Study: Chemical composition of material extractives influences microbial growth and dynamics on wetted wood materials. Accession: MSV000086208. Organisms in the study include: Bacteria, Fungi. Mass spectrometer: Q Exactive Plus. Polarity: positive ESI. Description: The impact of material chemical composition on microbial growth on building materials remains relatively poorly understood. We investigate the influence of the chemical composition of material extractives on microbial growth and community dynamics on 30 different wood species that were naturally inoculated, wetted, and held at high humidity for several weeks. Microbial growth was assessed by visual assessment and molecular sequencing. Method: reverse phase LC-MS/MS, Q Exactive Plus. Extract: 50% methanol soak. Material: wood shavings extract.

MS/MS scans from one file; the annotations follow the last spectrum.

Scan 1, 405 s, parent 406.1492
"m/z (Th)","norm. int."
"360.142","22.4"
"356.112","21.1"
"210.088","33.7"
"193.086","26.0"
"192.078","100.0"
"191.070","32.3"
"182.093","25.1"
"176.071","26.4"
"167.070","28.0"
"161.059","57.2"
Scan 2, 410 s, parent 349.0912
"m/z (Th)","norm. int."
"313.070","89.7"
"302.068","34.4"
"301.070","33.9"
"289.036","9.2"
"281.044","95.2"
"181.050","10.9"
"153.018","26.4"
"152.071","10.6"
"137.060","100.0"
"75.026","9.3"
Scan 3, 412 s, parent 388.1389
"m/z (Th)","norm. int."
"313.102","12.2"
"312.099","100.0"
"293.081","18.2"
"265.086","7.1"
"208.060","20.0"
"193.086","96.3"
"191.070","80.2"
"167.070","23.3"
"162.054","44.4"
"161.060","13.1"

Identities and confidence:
1 (406.1492): The ion is C20H24NO8+. Likely class: Benzodioxanes. (p = 1.00).
Annotated peaks: 161.059 = C10H9O2+; 167.070 = C9H11O3+; 176.071 = C10H10NO2+; 182.093 = C10H14O3+•; 191.070 = C11H11O3+; 192.078 = C11H12O3+•; 193.086 = C11H13O3+; 210.088 = C11H14O4+•; 356.112 = C19H18NO6+; 360.142 = C19H22NO6+
2 (349.0912): C17H17O8+; most likely C17H16O8 as [M+H]+. No structure assigned. (p = 0.97).
Annotated peaks: 137.060 = C8H9O2+; 153.018 = C7H5O4+; 181.050 = C9H9O4+; 281.044 = C16H9O5+; 301.070 = C16H13O6+; 313.070 = C17H13O6+
3 (388.1389): C20H22NO7+; most likely C20H21NO7 as [M+H]+. No structure assigned.
Annotated peaks: 161.060 = C10H9O2+; 162.054 = C9H8NO2+; 167.070 = C9H11O3+; 191.070 = C11H11O3+; 193.086 = C11H13O3+; 208.060 = C10H10NO4+; 265.086 = C17H13O3+; 293.081 = C18H13O4+; 312.099 = C18H16O5+•
